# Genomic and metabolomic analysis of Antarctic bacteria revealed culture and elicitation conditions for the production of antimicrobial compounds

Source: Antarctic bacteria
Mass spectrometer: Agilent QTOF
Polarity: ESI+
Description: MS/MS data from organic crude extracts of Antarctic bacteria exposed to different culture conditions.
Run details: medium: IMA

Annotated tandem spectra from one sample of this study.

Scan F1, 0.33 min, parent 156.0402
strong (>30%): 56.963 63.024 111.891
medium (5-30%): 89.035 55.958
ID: Not annotated.

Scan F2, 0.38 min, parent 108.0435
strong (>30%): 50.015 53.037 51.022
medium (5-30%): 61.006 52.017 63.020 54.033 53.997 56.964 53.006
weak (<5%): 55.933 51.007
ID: Ion formula probably C6H6NO+.
Assigned peaks: 54.033: C3H4N+ loss of C3H2O; 53.997: C2NO+ loss of C4H6; 53.037: C4H5+ loss of C2HNO; 51.022: C4H3+ loss of C2H3NO

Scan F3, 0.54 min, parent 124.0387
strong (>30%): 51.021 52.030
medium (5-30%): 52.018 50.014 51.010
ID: Ion formula C6H6NO2+; adduct and structure open.
Assigned peaks: 52.018: C3H2N+ loss of C3H4O2; 51.021: C4H3+ loss of C2H3NO2

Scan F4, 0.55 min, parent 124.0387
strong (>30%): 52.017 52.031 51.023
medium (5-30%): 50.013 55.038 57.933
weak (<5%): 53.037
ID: C6H5NO2, seen as [M+H]+. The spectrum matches nicotinic acid, O=C(O)c1cccnc1 (MSI level 2). Stereochemistry is not determined. Compound class: Organoheterocyclic compounds / Pyridines and derivatives.
Assigned peaks: 52.017: C3H2N+ loss of C3H4O2; 51.023: C4H3+ loss of C2H3NO2

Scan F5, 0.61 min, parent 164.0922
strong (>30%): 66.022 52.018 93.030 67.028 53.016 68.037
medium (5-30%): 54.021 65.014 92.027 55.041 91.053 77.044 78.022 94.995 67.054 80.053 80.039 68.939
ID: Likely formula C7H9N5 ([M+H]+, ion C7H10N5+).
Assigned peaks: 67.028: C3H3N2+ loss of C4H7N3; 65.014: C3HN2+ loss of C4H9N3; 52.018: C3H2N+
Chance of each structure for C7H9N5 [M+H]+: 0.16 6-dimethylaminopurine, CN(C)c1ncnc2nc[nH]c12; 0.84 other

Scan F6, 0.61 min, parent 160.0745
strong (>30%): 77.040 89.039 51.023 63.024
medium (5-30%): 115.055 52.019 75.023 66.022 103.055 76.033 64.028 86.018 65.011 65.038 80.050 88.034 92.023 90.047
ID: Likely formula C10H9NO ([M+H]+, ion C10H10NO+).
Assigned peaks: 115.055: C9H7+ loss of CH3NO; 103.055: C8H7+ loss of C2H3NO; 89.039: C7H5+ loss of C3H5NO; 80.050: C5H6N+ loss of C5H4O; 77.040: C6H5+ loss of C4H5NO; 65.038: C5H5+ loss of C5H5NO; 63.024: C5H3+ loss of C5H7NO; 52.019: C3H2N+; 51.023: C4H3+

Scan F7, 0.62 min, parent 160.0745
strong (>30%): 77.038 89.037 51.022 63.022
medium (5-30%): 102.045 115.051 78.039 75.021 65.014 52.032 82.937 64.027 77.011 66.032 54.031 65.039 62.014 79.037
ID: Ion formula C10H10NO+; adduct and structure open.
Assigned peaks: 89.037: C7H5+ loss of C3H5NO; 77.038: C6H5+ loss of C4H5NO; 66.032: C4H4N+ loss of C6H6O; 65.039: C5H5+ loss of C5H5NO; 63.022: C5H3+ loss of C5H7NO; 51.022: C4H3+

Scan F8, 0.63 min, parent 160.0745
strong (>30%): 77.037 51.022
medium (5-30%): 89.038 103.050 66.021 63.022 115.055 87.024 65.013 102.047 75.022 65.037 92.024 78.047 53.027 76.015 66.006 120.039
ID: Ion formula C10H10NO+; adduct and structure open.
Assigned peaks: 115.055: C9H7+ loss of CH3NO; 89.038: C7H5+ loss of C3H5NO; 77.037: C6H5+ loss of C4H5NO; 65.037: C5H5+ loss of C5H5NO; 63.022: C5H3+ loss of C5H7NO; 51.022: C4H3+

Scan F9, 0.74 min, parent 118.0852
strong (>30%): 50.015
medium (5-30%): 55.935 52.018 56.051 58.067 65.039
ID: Ion formula C5H12NO2+; adduct and structure open.
Assigned peaks: 65.039: C5H5+ loss of 2 H2O + NH3; 56.051: C3H6N+ loss of C2H6O2

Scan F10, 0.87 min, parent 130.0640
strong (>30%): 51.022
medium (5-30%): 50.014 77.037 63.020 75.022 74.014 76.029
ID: [M+H]+ of Quinoline (C9H7N); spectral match. c1ccc2ncccc2c1 A positional isomer or stereoisomer could give the same spectrum.
Assigned peaks: 77.037: C6H5+ phenyl; 51.022: C4H3+ loss of C5H5N

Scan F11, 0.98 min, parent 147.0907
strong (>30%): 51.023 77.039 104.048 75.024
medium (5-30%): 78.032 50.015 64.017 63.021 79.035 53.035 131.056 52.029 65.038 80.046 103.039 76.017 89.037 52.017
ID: Ion formula C9H11N2+; adduct and structure open.
Assigned peaks: 104.048: C7H6N+ loss of C2H5N; 89.037: C7H5+ loss of C2H6N2; 77.039: C6H5+ loss of C3H6N2; 65.038: C5H5+ loss of C4H6N2; 64.017: C4H2N+ loss of C5H9N; 63.021: C5H3+ loss of C4H8N2; 51.023: C4H3+ loss of C5H8N2

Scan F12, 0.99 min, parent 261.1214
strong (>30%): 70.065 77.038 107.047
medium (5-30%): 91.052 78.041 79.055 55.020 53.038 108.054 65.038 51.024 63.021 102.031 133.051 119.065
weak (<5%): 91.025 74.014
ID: cyclo(tyrosyl-prolyl), O=C1NC(Cc2ccc(O)cc2)C(=O)N2CCCC12 or a close isomer (C14H16N2O3, [M+H]+). Class: Carboxylic acids and derivatives.
Assigned peaks: 107.047: C7H7O+; 91.052: C7H7+; 79.055: C6H7+; 77.038: C6H5+; 70.065: C4H8N+; 65.038: C5H5+; 53.038: C4H5+; 51.024: C4H3+
Chance of each structure for C14H16N2O3 [M+H]+: 0.91 cyclo(tyrosyl-prolyl), O=C1NC(Cc2ccc(O)cc2)C(=O)N2CCCC12; 0.09 other

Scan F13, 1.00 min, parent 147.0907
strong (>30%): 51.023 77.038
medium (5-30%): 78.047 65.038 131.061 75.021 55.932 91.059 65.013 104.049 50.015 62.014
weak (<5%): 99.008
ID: Ion formula C9H11N2+; adduct and structure open.
Assigned peaks: 131.061: C8H7N2+ loss of CH4; 104.049: C7H6N+ loss of C2H5N; 77.038: C6H5+ loss of C3H6N2; 65.038: C5H5+ loss of C4H6N2; 65.013: C3HN2+ loss of C6H10; 51.023: C4H3+ loss of C5H8N2

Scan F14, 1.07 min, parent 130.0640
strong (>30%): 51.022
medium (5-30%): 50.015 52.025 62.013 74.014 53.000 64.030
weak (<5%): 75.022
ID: [M+H]+ of Quinoline (C9H7N); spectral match. c1ccc2ncccc2c1.
Assigned peaks: 51.022: C4H3+ loss of C5H5N

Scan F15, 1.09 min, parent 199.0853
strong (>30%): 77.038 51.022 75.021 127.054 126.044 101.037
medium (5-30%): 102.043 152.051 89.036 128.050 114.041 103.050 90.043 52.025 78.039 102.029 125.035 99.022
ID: Ion formula C12H11N2O+; adduct and structure open. Another ion of the same compound would help confirm this.
Assigned peaks: 128.050: C9H6N+ loss of C3H5NO; 127.054: C10H7+ loss of C2H4N2O; 101.037: C8H5+ loss of C4H6N2O; 77.038: C6H5+; 51.022: C4H3+

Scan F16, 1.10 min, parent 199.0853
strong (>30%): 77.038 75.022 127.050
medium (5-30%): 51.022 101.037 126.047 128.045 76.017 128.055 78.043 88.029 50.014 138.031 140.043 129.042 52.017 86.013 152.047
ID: Likely formula C12H10N2O ([M+H]+, ion C12H11N2O+).
Assigned peaks: 101.037: C8H5+ loss of C4H6N2O; 77.038: C6H5+; 52.017: C3H2N+; 51.022: C4H3+

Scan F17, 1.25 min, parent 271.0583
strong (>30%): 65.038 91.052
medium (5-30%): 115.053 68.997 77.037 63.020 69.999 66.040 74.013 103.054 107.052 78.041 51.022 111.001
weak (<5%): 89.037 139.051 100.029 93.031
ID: Ion formula C15H11O5+; adduct and structure open.
Assigned peaks: 115.053: C9H7+; 103.054: C8H7+; 91.052: C7H7+; 89.037: C7H5+; 77.037: C6H5+; 68.997: C3HO2+; 65.038: C5H5+; 51.022: C4H3+

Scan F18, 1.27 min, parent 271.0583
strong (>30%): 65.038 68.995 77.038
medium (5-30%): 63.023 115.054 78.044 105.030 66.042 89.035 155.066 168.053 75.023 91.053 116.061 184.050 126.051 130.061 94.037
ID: Ion formula C15H11O5+; adduct and structure open.
Assigned peaks: 115.054: C9H7+; 91.053: C7H7+; 77.038: C6H5+; 68.995: C3HO2+; 65.038: C5H5+; 63.023: C5H3+

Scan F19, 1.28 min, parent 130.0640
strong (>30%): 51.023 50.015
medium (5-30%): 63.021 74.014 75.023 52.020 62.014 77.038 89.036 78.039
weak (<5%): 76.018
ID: [M+H]+, C9H7N, c1ccc2ncccc2c1, Quinoline [level 2] Regioisomers cannot be ruled out by MS2. Compound class: Organoheterocyclic compounds > Quinolines and derivatives.
Assigned peaks: 77.038: C6H5+ phenyl; 51.023: C4H3+ loss of C5H5N

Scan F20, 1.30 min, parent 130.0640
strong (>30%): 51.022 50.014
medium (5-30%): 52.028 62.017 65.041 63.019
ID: Level 2: Quinoline | C9H7N | [M+H]+ | c12ccccc1nccc2 No standard was run, so an isomer is possible. Belongs to Organoheterocyclic compounds > Quinolines and derivatives.
Assigned peaks: 51.022: C4H3+ loss of C5H5N

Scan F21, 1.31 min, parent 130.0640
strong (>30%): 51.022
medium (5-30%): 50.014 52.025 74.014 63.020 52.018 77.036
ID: C9H7N, [M+H]+: Quinoline or an isomer (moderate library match). c1ccc2ccccc2n1. Compound class: Quinolines and derivatives.
Assigned peaks: 51.022: C4H3+ loss of C5H5N

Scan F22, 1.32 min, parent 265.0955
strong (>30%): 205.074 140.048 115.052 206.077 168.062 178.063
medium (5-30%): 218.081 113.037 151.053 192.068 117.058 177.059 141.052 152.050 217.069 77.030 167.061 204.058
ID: Likely formula C16H12N2O2 ([M+H]+, ion C16H13N2O2+).
Assigned peaks: 205.074: C14H9N2+ loss of C2H4O2; 178.063: C13H8N+ loss of C3H5NO2; 167.061: C11H7N2+ loss of C5H6O2; 152.050: C11H6N+; 151.053: C12H7+; 140.048: C10H6N+; 113.037: C9H5+
Chance of each structure for C16H12N2O2 [M+H]+: 0.22 Perlolyrine, OCc1ccc(-c2nccc3c2[nH]c2ccccc23)o1; 0.07 2-(1H-indolizino[8,7-b]indol-2-yl)acetic acid, O=C(O)CC1=Cn2ccc3c4ccccc4nc-3c2C1; 0.03 [2-(9H-pyrido[3,4-b]indol-1-yl)furan-3-yl]methanol, OCc1ccoc1-c1nccc2c1[nH]c1ccccc12; 0.68 other

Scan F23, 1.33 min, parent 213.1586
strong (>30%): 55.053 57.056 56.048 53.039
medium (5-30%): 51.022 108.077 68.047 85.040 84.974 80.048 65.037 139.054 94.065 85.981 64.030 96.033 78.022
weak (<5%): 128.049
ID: Ion formula C11H21N2O2+; adduct and structure open.
Assigned peaks: 94.065: C6H8N+; 85.040: C3H5N2O+; 80.048: C5H6N+; 65.037: C5H5+; 56.048: C3H6N+; 55.053: C4H7+; 53.039: C4H5+; 51.022: C4H3+

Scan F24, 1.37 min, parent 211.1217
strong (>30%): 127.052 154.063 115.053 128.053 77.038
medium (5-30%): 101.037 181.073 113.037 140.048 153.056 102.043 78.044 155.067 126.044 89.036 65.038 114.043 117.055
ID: Likely formula C14H14N2 ([M+H]+, ion C14H15N2+).
Assigned peaks: 154.063: C11H8N+ loss of C3H7N; 140.048: C10H6N+ loss of C4H9N; 127.052: C10H7+ loss of C4H8N2; 115.053: C9H7+ loss of C5H8N2; 113.037: C9H5+ loss of C5H10N2; 101.037: C8H5+; 77.038: C6H5+; 65.038: C5H5+
Chance of each structure for C14H14N2 [M+H]+: 0.41 1-propyl-9H-pyrido[3,4-b]indole, CCCc1nccc2c1[nH]c1ccccc12; 0.59 other

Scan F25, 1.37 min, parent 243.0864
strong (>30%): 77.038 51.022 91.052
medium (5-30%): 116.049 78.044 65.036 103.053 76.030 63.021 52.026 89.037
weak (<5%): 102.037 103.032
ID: C12H10N4O2, seen as [M+H]+; assigned to lumichrome, Cc1cc2nc3[nH]c(=O)[nH]c(=O)c3nc2cc1C. Class: Pteridines and derivatives.
Assigned peaks: 116.049: C8H6N+; 103.053: C8H7+; 89.037: C7H5+; 77.038: C6H5+ phenyl; 51.022: C4H3+
Chance of each structure for C12H10N4O2 [M+H]+: 0.96 lumichrome, Cc1cc2nc3[nH]c(=O)[nH]c(=O)c3nc2cc1C; 0.04 other

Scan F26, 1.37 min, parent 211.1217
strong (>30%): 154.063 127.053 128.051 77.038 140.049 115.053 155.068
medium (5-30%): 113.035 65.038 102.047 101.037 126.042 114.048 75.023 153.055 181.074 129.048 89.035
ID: Likely formula C14H14N2 ([M+H]+, ion C14H15N2+).
Assigned peaks: 181.074: C12H9N2+ loss of C2H6; 154.063: C11H8N+ loss of C3H7N; 140.049: C10H6N+ loss of C4H9N; 127.053: C10H7+ loss of C4H8N2; 115.053: C9H7+ loss of C5H8N2; 101.037: C8H5+; 77.038: C6H5+; 65.038: C5H5+
Chance of each structure for C14H14N2 [M+H]+: 0.41 1-propyl-9H-pyrido[3,4-b]indole, CCCc1nccc2c1[nH]c1ccccc12; 0.59 other

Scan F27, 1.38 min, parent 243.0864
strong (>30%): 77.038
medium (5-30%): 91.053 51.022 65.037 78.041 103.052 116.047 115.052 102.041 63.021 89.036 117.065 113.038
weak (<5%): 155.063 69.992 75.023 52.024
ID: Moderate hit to lumichrome, c1(=O)[nH]c(=O)[nH]c2nc3cc(C)c(C)cc3nc12; C12H10N4O2 as [M+H]+. The formula is firmer than the structure. Compound class: Pteridines and derivatives.
Assigned peaks: 91.053: C7H7+; 89.036: C2H5N2O2+; 77.038: C6H5+; 65.037: C5H5+; 63.021: C5H3+; 51.022: C4H3+

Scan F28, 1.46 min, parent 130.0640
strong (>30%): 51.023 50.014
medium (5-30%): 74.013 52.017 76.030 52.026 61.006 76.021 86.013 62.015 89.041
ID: Level 3: C9H7N | [M+H]+ | Quinoline or isomer | c1ccc2cccnc2c1.
Assigned peaks: 51.023: C4H3+ loss of C5H5N

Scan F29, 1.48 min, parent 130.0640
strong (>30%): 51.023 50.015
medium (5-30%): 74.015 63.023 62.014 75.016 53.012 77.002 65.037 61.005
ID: Formula C9H7N, ion [M+H]+. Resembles Quinoline (c1ccc2ncccc2c1) but not peak for peak; possibly an isomer.
Assigned peaks: 63.023: C5H3+ loss of C4H5N; 51.023: C4H3+ loss of C5H5N
